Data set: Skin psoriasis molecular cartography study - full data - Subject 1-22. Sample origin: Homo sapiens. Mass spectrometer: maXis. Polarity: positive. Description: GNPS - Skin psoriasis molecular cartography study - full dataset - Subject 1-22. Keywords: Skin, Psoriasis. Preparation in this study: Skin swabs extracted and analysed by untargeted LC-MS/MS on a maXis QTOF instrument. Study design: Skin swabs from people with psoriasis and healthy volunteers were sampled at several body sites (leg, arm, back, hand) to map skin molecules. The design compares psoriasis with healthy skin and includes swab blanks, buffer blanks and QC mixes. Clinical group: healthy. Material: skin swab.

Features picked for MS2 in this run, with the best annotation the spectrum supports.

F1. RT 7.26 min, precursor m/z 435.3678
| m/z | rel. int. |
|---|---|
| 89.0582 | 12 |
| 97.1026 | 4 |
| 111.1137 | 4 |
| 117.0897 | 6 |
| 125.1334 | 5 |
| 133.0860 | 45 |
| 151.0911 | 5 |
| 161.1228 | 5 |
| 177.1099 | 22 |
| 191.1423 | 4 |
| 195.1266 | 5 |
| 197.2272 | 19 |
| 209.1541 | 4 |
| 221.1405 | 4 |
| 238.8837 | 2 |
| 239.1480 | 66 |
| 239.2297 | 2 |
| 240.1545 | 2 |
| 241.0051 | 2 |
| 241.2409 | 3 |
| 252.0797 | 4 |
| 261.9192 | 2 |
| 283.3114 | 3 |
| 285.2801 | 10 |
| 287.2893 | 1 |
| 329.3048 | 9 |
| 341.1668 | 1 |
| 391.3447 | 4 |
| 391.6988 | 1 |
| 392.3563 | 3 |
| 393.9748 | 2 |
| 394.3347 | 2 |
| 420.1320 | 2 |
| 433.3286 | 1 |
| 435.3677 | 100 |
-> Ion C24H51O6+, likely [M+H]+ of C24H50O6; structure open. Class: Organooxygen compounds.
Fragment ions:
  117.0897 C6H13O2+
  125.1334 C9H17+
  191.1423 C13H19O+
  197.2272 C14H29+
  209.1541 C13H21O2+
  239.1480 C10H23O6+
  285.2801 C18H37O2+
  329.3048 C20H41O3+
  435.3677 C24H51O6+ (precursor)
Chance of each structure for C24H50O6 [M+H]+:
  CCCCCCCCCCCCCCOCCOCCOCCOCCOCCO, p=0.51
  not listed, p=0.49

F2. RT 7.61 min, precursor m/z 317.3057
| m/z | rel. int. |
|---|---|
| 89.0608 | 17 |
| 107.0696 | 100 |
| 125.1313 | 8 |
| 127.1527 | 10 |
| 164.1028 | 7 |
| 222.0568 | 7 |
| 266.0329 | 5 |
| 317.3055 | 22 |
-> Ion C19H41O3+, likely [M+H]+ of C19H40O3; structure open.
Fragment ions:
  107.0696 C4H11O3+
  125.1313 C9H17+
  317.3055 C19H41O3+ (precursor)
Chance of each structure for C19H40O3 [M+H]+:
  2-(2-pentadecoxyethoxy)ethanol, CCCCCCCCCCCCCCCOCCOCCO, p=0.50
  2-[2-(3,7,11-trimethyldodecoxy)ethoxy]ethanol, CC(C)CCCC(C)CCCC(C)CCOCCOCCO, p=0.04
  not listed, p=0.46

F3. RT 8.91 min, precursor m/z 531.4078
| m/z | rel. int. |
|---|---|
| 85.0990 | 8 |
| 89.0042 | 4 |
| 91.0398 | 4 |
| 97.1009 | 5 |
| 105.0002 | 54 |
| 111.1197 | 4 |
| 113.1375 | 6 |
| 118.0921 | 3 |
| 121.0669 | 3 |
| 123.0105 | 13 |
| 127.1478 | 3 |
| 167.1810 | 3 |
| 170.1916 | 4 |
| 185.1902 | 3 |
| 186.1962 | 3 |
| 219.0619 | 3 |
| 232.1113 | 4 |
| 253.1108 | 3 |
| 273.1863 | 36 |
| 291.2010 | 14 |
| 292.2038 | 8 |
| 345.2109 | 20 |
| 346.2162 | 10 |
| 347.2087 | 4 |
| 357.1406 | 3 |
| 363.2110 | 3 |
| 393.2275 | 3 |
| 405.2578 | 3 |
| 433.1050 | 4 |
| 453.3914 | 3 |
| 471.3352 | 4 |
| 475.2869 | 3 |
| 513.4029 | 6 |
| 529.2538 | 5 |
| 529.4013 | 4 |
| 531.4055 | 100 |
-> C30H58O5S, [M+H]+: CCCCCCCCCCCCOC(=O)CCSCCC(=O)OCCCCCCC(O)CCCCC or an isomer (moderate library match). Chain isomers are possible. Compound class: Carboxylic acids and derivatives.
Fragment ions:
  97.1009 C7H13+
  105.0002 C3H5O2S+
  123.0105 C3H7O3S+
  127.1478 C9H19+
  185.1902 C12H25O+
  292.2038 C18H28O3+•
  345.2109 C18H33O4S+
  531.4055 C30H59O5S+ (precursor)

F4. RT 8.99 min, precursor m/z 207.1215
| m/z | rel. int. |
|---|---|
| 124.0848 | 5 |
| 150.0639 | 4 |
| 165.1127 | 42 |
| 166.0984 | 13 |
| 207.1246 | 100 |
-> Ion formula C10H15N4O+; adduct and structure open.
Fragment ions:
  165.1127 C8H13N4+ (C2H2O lost)
  166.0984 C8H12N3O+ (C2H3N lost)
  207.1246 C10H15N4O+ (precursor)

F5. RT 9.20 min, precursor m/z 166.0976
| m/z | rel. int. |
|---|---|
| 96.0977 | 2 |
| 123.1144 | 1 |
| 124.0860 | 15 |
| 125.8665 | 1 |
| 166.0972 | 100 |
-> Ion C8H12N3O+, likely [M+H]+ of C8H11N3O; structure open.
Fragment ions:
  124.0860 C6H10N3+ (C2H2O lost)
  166.0972 C8H12N3O+ (precursor)
